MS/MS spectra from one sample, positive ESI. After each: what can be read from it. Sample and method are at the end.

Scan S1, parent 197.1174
- ABUNDANT, >20%: 67.0546 [C5H7+] 71.0131 [C3H3O2+] 79.0545 [C6H7+] 81.0701 [C6H9+] 91.0543 [C7H7+] 107.0858 [C8H11+ loss of C3H6O3] 109.1014 [C8H13+ loss of C3H4O3] 127.1117 [C8H15O+ loss of C3H2O2] 153.0910 [C9H13O2+ loss of C2H4O]
- LESS ABUNDANT, 5-20%: 55.0548 [C4H7+] 69.0702 [C5H9+] 83.0493 [C5H7O+] 93.0698 [C7H9+] 97.1012 [C7H13+] 113.9638 124.0757 125.0961 [C8H13O+ loss of C3H4O2] 133.1010 [C10H13+ loss of CH2O2 + H2O] 135.0805 [C9H11O+ loss of C2H6O2] 151.1122 [C10H15O+ loss of CH2O2] 155.0860 169.1008 179.1064 [C11H15O2+ loss of H2O] 197.1175 [precursor]
- LOW ABUNDANCE, <5%: 56.9653 71.0496 83.0858 [C6H11+] 95.0492 97.0651 [C6H9O+] 105.0696 [C8H9+ loss of C3H8O3] 109.0650 111.0809 117.0699 134.0965 161.0970 [C11H13O+ loss of 2 H2O] 171.1013 [C9H15O3+ loss of C2H2]
Which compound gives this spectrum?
Ion formula C11H17O3+; adduct and structure open. It comes off at 3.1 min.

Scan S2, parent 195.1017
- ABUNDANT, >20%: 58.0656 71.9523 93.0700 [C7H9+] 113.9637 121.1013 [C9H13+ loss of C2H2O3] 131.9743 135.0441 [C8H7O2+ loss of C3H8O] 149.0964 [C10H13O+ loss of CH2O2] 195.1016 [precursor]
- LESS ABUNDANT, 5-20%: 67.0546 [C5H7+] 72.9374 79.0545 [C6H7+] 81.0700 [C6H9+] 91.0543 [C7H7+] 95.0856 [C7H11+] 97.0649 [C6H9O+ loss of C5H6O2] 107.0491 [C7H7O+ loss of C4H8O2] 107.0858 [C8H11+ loss of C3H4O3] 111.0441 [C6H7O2+ loss of C5H8O] 112.9783 130.9891 131.0857 [C10H11+ loss of CH2O2 + H2O] 135.0804 [C9H11O+ loss of C2H4O2] 135.1167 136.0476 167.1065 [C10H15O2+ loss of CO] 177.0910 [C11H13O2+ loss of H2O] 177.1269
- LOW ABUNDANCE, <5%: 70.0657 83.0495 [C5H7O+] 108.0810 109.0652 121.0645 [C8H9O+ loss of C3H6O2] 153.0550 [C8H9O3+ loss of C3H6] 159.1165 173.0132
Annotation?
Ion formula C11H15O3+; adduct and structure open. It comes off at 3.1 min.

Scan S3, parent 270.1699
- ABUNDANT, >20%: 252.1594 [C14H22NO3+ loss of H2O] 270.1700 [precursor]
- LESS ABUNDANT, 5-20%: 84.0809 [C5H10N+] 110.0603 [C6H8NO+] 112.1121 [C7H14N+] 138.0913 [C8H12NO+] 234.1489 [C14H20NO2+ loss of 2 H2O]
- LOW ABUNDANCE, <5%: 67.0545 81.0701 93.0697 95.0855 107.0855 110.0966 130.0865 136.0757 [C8H10NO+] 154.0861 173.1289 206.1539 [C13H20NO+ loss of CH2O2 + H2O] 208.1332 224.1642 [C13H22NO2+ loss of CH2O2] 253.1642
What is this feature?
Ion formula C14H24NO4+; adduct and structure open. It comes off at 3.1 min.
Structure candidates for C14H23NO4 [M+H]+, most likely first: O=C(O)CCCCCCCC(=O)C=CC=NCCO 14%; CCCCCCCC(O)=C1C(=O)C(CCO)N=C1O (in silico) 3%; something else 83%

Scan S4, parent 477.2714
- ABUNDANT, >20%: 116.0708 [C5H10NO2+] 120.0808 [C8H10N+] 187.1442 [C9H19N2O2+] 215.1394 [C10H19N2O3+] 263.1387 [C14H19N2O3+]
- LESS ABUNDANT, 5-20%: 70.0655 [C4H8N+] 86.0966 [C5H12N+] 142.1230 [C8H16NO+]
- LOW ABUNDANCE, <5%: 69.9754 74.0602 [C3H8NO+] 84.0810 101.0708 [C4H9N2O+] 337.1165 362.2097
What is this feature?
Ion C24H37N4O6+, likely [M+H]+ of C24H36N4O6; structure open. It comes off at 3.1 min.
Structure candidates for C24H36N4O6 [M+H]+, most likely first: CCC(C)C(NC(=O)C(N)C(C)O)C(=O)NC(Cc1ccccc1)C(=O)N1CCCC1C(=O)O (in silico) 19%; CC(C)CC(NC(=O)C(N)C(C)O)C(=O)NC(Cc1ccccc1)C(=O)N1CCCC1C(=O)O (in silico) 3%; something else 78%

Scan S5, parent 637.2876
- ABUNDANT, >20%: 140.0706 [C7H10NO2+] 148.0757 [C9H10NO+] 164.0706 [C9H10NO2+] 166.0863 [C9H12NO2+] 311.1385 [C18H19N2O3+] 312.1455 [C15H22NO6+] 313.1542 [C18H21N2O3+] 337.1181 [C19H17N2O4+] 339.1339 [C19H19N2O4+] 452.2180 [C25H30N3O5+]
- LESS ABUNDANT, 5-20%: 122.0602 [C7H8NO+] 124.0757 [C7H10NO+] 136.0757 [C8H10NO+] 174.0551 [C10H8NO2+] 218.0810 [C12H12NO3+] 261.1234 [C14H17N2O3+] 271.1437 [C16H19N2O2+] 279.1104 287.1389 [C16H19N2O3+] 297.1230 [C17H17N2O3+] 307.1648 [C16H23N2O4+] 309.1232 [C18H17N2O3+] 313.1181 [C17H17N2O4+] 314.1594 338.1252 [C19H18N2O4+•] 385.1394 [C20H21N2O6+] 453.2224 478.1971 [C26H28N3O6+] 619.2786 [C33H39N4O8+ loss of H2O]
- LOW ABUNDANCE, <5%: 110.0602 246.0759 [C13H12NO4+] 289.1550 [C16H21N2O3+] 298.1307 310.1303 479.2034 [C23H31N2O9+] 593.2952 [C32H41N4O7+ loss of CO2]
Which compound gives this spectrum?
Ion C33H41N4O9+, likely [M+H]+ of C33H40N4O9; structure open. Likely class: Tetrapyrroles and derivatives. It comes off at 3.1 min.
Structure candidates for C33H40N4O9 [M+H]+, most likely first: CC1=C(CCC(=O)O)C(=Cc2[nH]c(CC3NC(=O)C(C(O)CO)=C3C)c(C)c2CCC(=O)O)N=C1C=C1NC(=O)C(C)=C1CCO (in silico) 6%; Cc1c(C=O)[nH]c(Cc2[nH]c3c(c2C)C(=O)C(C(=O)O)C3c2[nH]c(CC3NC(=O)C(CO)C3C)c(C)c2CCC(=O)O)c1CCO (in silico) 5%; something else 89%

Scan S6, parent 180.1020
- ABUNDANT, >20%: 180.1020 [precursor]
- LESS ABUNDANT, 5-20%: 56.9653 120.0808 [C8H10N+ loss of C2H4O2] 121.0887 [C8H11N+•] 138.0914 [C8H12NO+ loss of C2H2O] 162.0913 [C10H12NO+ loss of H2O]
- LOW ABUNDANCE, <5%: 79.0545 81.0701 91.0544 [C7H7+ loss of C3H7NO2] 93.0699 [C7H9+ loss of C3H5NO2] 95.0855 [C7H11+ loss of C3H3NO2] 97.9913 105.0698 [C8H9+ loss of C2H5NO2] 107.0731 107.0854 [C8H11+ loss of C2H3NO2] 108.0807 110.0966 [C7H12N+ loss of C3H2O2] 116.0020 116.9719 119.0489 119.0854 [C9H11+ loss of CH3NO2] 121.0650 [C8H9O+ loss of C2H5NO] 121.1015 [C9H13+ loss of CHNO2] 123.0805 [C8H11O+ loss of C2H3NO] 133.1011 134.0964 [C9H12N+ loss of CH2O2] 135.0806 [C9H11O+ loss of CH3NO] 136.1121 [C9H14N+ loss of CO2] 137.0597 151.1122
Best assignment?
Ion formula C10H14NO2+; adduct and structure open. It comes off at 3.1 min.

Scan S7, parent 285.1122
- ABUNDANT, >20%: 107.0492 [C7H7O+] 121.0648 [C8H9O+] 145.0648 [C10H9O+] 199.0755 [C13H11O2+ loss of C4H6O2] 239.1067 [C16H15O2+ loss of CH2O2] 249.0910 [C17H13O2+ loss of 2 H2O] 267.1013 [C17H15O3+ loss of H2O]
- LESS ABUNDANT, 5-20%: 95.0856 [C7H11+] 121.0285 [C7H5O2+] 147.0807 [C10H11O+] 173.0602 [C11H9O2+] 221.0960 [C16H13O+ loss of CH2O2 + H2O] 225.0546 [C14H9O3+ loss of C3H8O] 231.0805 [C17H11O+ loss of 3 H2O] 239.1792 267.2171 268.1047 285.1128 [precursor]
- LOW ABUNDANCE, <5%: 67.0545 81.0703 84.0809 93.0700 107.0857 119.0855 167.0822 181.0648 211.1129 211.1481 220.1694 267.1773
Identity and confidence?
Ion formula C17H17O4+; adduct and structure open. It comes off at 3.1 min.

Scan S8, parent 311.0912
- ABUNDANT, >20%: 247.0753 [C17H11O2+ loss of CH2O2 + H2O] 311.0909 [precursor]
- LESS ABUNDANT, 5-20%: 107.0492 [C7H7O+] 211.0754 [C14H11O2+] 219.0808 [C16H11O+ loss of C2H4O4] 237.0908 [C16H13O2+ loss of C2H2O3] 248.0786 265.0857 [C17H13O3+ loss of CH2O2]
- LOW ABUNDANCE, <5%: 145.0648 210.0675 221.0961 231.0805 249.0908 293.0804
What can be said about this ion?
Ion formula C18H15O5+; adduct and structure open. It comes off at 3.2 min.

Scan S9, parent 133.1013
- ABUNDANT, >20%: 91.0543 [C7H7+ loss of C3H6] 105.0700 [C8H9+ loss of C2H4] 133.1012 [precursor]
- LESS ABUNDANT, 5-20%: 79.0546 [C6H7+ loss of C4H6] 106.0732
- LOW ABUNDANCE, <5%: 86.0966 103.0542 115.0544 131.0856
Which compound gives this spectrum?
Ion formula C10H13+; adduct and structure open. It comes off at 3.2 min.

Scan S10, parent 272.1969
- ABUNDANT, >20%: 100.1121 [C6H14N+] 254.1863 [C13H24N3O2+ loss of H2O] 272.1968 [precursor]
- LESS ABUNDANT, 5-20%: 87.0442 [C4H7O2+]
- LOW ABUNDANCE, <5%: 67.0546 86.0603 [C4H8NO+] 104.0705 109.1010 [C8H13+] 125.1073 [C7H13N2+] 131.0855 [C10H11+] 144.1387 [C8H18NO+] 145.1013 146.0928 [C5H12N3O2+] 159.0806 211.1461 236.1760 [C13H22N3O+ loss of 2 H2O] 243.1742 255.1907
Annotation?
Tentative composition C13H26N3O3+. It comes off at 3.2 min.

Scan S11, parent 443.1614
- ABUNDANT, >20%: 159.0584 [C6H11N2OS+] 261.1265 [C11H21N2O3S+] 345.1842 [C16H29N2O4S+ loss of H3PO4]
- LESS ABUNDANT, 5-20%: 57.0704 [C4H9+] 85.0653 [C5H9O+] 142.0869 [C7H12NO2+] 175.0547 184.0965 [C9H14NO3+] 243.1176 [C9H24O3PS+] 346.1886 359.1024 [C11H24N2O7PS+ loss of C5H8O]
- LOW ABUNDANCE, <5%: 72.0816 84.0807 86.0968 99.0557 114.0376 130.0866 132.0486 183.0426
Which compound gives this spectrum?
Ion C16H32N2O8PS+, likely [M+H]+ of C16H31N2O8PS; structure open. It comes off at 3.2 min.

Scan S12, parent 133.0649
- ABUNDANT, >20%: 105.0700 [C8H9+ loss of CO] 133.0648 [precursor]
- LESS ABUNDANT, 5-20%: 91.0543 [C7H7+ loss of C2H2O]
- LOW ABUNDANCE, <5%: 55.0184 79.0544 [C6H7+ loss of C3H2O] 86.0965 103.0544 106.0734
Annotation?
Ion formula C9H9O+; adduct and structure open. It comes off at 3.2 min.

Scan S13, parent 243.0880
- ABUNDANT, >20%: 172.0870 [C10H10N3+ loss of C2HNO2] 243.0875 [precursor]
- LESS ABUNDANT, 5-20%: 216.0767 [C11H10N3O2+ loss of HCN]
- LOW ABUNDANCE, <5%: 67.0544 [C5H7+] 79.0543 [C6H7+] 91.0540 [C7H7+] 95.0854 97.9073 105.0699 [C8H9+] 121.1009 131.0849 [C10H11+] 131.9278 133.1006 143.0855 145.1014 173.1321 183.1164 197.1322 198.0664 [C11H8N3O+ loss of CH3NO] 200.0813 [C11H10N3O+ loss of HNCO] 201.1276 225.1642
Which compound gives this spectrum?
Best structure, with high confidence: lumichrome, Cc1cc2nc3[nH]c(=O)[nH]c(=O)c3nc2cc1C (C12H10N4O2, [M+H]+). Likely class: Pteridines and derivatives. It comes off at 3.2 min.
Structure candidates for C12H10N4O2 [M+H]+, most likely first: lumichrome, Cc1cc2nc3[nH]c(=O)[nH]c(=O)c3nc2cc1C 91%; something else 9%

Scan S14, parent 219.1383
- ABUNDANT, >20%: 131.0858 [C10H11+ loss of C4H8O2] 159.1170 [C12H15+ loss of C2H4O2] 173.1328 [C13H17+ loss of CH2O2] 177.0907 [C11H13O2+ loss of C3H6] 201.1275 [C14H17O+ loss of H2O] 219.1381 [precursor]
- LESS ABUNDANT, 5-20%: 79.0544 [C6H7+] 81.0702 [C6H9+] 91.0546 [C7H7+] 93.0701 [C7H9+] 95.0855 [C7H11+] 105.0700 [C8H9+] 107.0494 [C7H7O+] 107.0855 [C8H11+] 117.0698 [C9H9+] 119.0859 [C9H11+] 121.0651 [C8H9O+ loss of C6H10O] 133.0649 [C9H9O+ loss of C5H10O] 135.0806 [C9H11O+ loss of C5H8O] 141.0701 [C11H9+ loss of C3H10O2] 145.1018 [C11H13+ loss of C3H6O2] 163.0760 [C10H11O2+ loss of C4H8] 183.1177 [C14H15+ loss of 2 H2O] 191.1076 [C12H15O2+ loss of C2H4] 191.1437 [C13H19O+ loss of CO]
- LOW ABUNDANCE, <5%: 55.0548 [C4H7+] 67.0546 [C5H7+] 109.0648 [C7H9O+] 123.0800 [C8H11O+ loss of C6H8O] 147.1166 [C11H15+ loss of C3H4O2] 149.0963 [C10H13O+ loss of C4H6O] 159.0807 [C11H11O+ loss of C3H8O] 163.1129 172.0419 178.0490 201.1643
What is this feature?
Ion formula C14H19O2+; adduct and structure open. It comes off at 3.2 min.

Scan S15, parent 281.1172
- ABUNDANT, >20%: 107.0492 [C7H7O+] 133.0648 [C9H9O+] 161.0598 [C10H9O2+] 187.0754 [C12H11O2+ loss of C6H6O] 263.1065 [C18H15O2+ loss of H2O] 281.1169 [precursor]
- LESS ABUNDANT, 5-20%: 145.0648 [C10H9O+] 239.1067 [C16H15O2+ loss of C2H2O]
- LOW ABUNDANCE, <5%: 108.0524 159.0807 [C11H11O+] 175.0753 188.0790 221.0958 235.1117 245.0959 264.1096
What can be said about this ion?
Ion formula C18H17O3+; adduct and structure open. It comes off at 3.3 min.

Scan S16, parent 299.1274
- ABUNDANT, >20%: 107.0492 [C7H7O+] 133.0648 [C9H9O+] 161.0598 [C10H9O2+] 187.0753 [C12H11O2+] 263.1064 [C18H15O2+ loss of 2 H2O] 281.1170 [C18H17O3+ loss of H2O]
- LESS ABUNDANT, 5-20%: 98.0968 105.0701 145.0648 [C10H9O+] 149.0601 [C9H9O2+] 159.0808 [C11H11O+] 179.0700 [C10H11O3+] 205.0861 [C12H13O3+ loss of C6H6O] 221.0958 235.1120 [C17H15O+ loss of CH2O2 + H2O] 239.1069 [C16H15O2+ loss of C2H4O2] 282.1207 299.1283 [precursor]
- LOW ABUNDANCE, <5%: 81.0701 119.0857 131.0493 159.1172 166.0976 183.1250 245.0965 253.1943 264.1094
What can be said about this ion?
Enterolactone, C18H18O4, [M+H]+, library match (level 2). SMILES O=C1OCC(Cc2cccc(O)c2)C1Cc1cccc(O)c1. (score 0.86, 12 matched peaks). It comes off at 3.3 min.

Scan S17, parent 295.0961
- ABUNDANT, >20%: 107.0493 [C7H7O+] 189.0548 [C11H9O3+] 249.0915 [C17H13O2+ loss of CH2O2] 253.0863 [C16H13O3+ loss of C2H2O] 267.1016 [C17H15O3+ loss of CO] 277.0859 [C18H13O3+ loss of H2O] 295.0959 [precursor]
- LESS ABUNDANT, 5-20%: 81.0701 [C6H9+] 84.0810 93.0699 [C7H9+] 119.0856 121.0654 [C8H9O+] 126.0912 173.0593 [C11H9O2+] 225.0910 [C15H13O2+ loss of C3H2O2] 235.0764 [C16H11O2+ loss of C2H4O2] 248.1388 250.0536 268.1038 278.1756
- LOW ABUNDANCE, <5%: 67.0545 [C5H7+] 69.0706 79.0544 [C6H7+] 85.0647 95.0859 108.0989 123.0800 135.0800 147.0442 [C9H7O2+] 159.1174 161.0597 [C10H9O2+] 165.1915 206.1174 221.0967 [C16H13O+ loss of C2H2O3] 276.2032 278.0918
Best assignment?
Ion formula C18H15O4+; adduct and structure open. It comes off at 3.3 min.

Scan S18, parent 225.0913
- ABUNDANT, >20%: 207.0806 [C15H11O+ loss of H2O] 225.0914 [precursor]
- LESS ABUNDANT, 5-20%: 107.0492 [C7H7O+] 109.1012 110.0714 131.0494 [C9H7O+ loss of C6H6O] 179.0859 [C14H11+ loss of CH2O2] 210.0672 [C14H10O2+•]
- LOW ABUNDANCE, <5%: 69.0706 70.0656 79.0545 [C6H7+] 84.0809 91.0544 [C7H7+] 93.0698 [C7H9+] 95.0493 [C6H7O+] 105.0700 107.0854 109.0285 109.0648 111.0443 [C6H7O2+] 111.0812 116.0718 119.0856 122.0969 123.0441 143.0868 146.1054 155.0859 [C12H11+ loss of C3H2O2] 169.0644 [C12H9O+ loss of C3H4O] 171.1169 179.0708 182.0718 189.1269 197.0956 [C14H13O+ loss of CO] 208.0849
What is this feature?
Ion formula C15H13O2+; adduct and structure open. It comes off at 3.3 min.

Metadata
Source: Mus musculus
Mass spectrometer: Q Exactive
Study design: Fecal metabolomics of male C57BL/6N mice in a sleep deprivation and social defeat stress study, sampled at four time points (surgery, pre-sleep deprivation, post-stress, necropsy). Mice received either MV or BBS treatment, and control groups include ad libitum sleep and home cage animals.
Material: stool
Method: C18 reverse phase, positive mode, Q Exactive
Extract: methanol-water (1:1)
Sleep: sleep deprivation
Treatment: MV
Strain: C57BL/6N
Time: surgery
Latitude and longitude as deposited: 42.06 N, 87.67 W
Study: ONR Primary - Stool
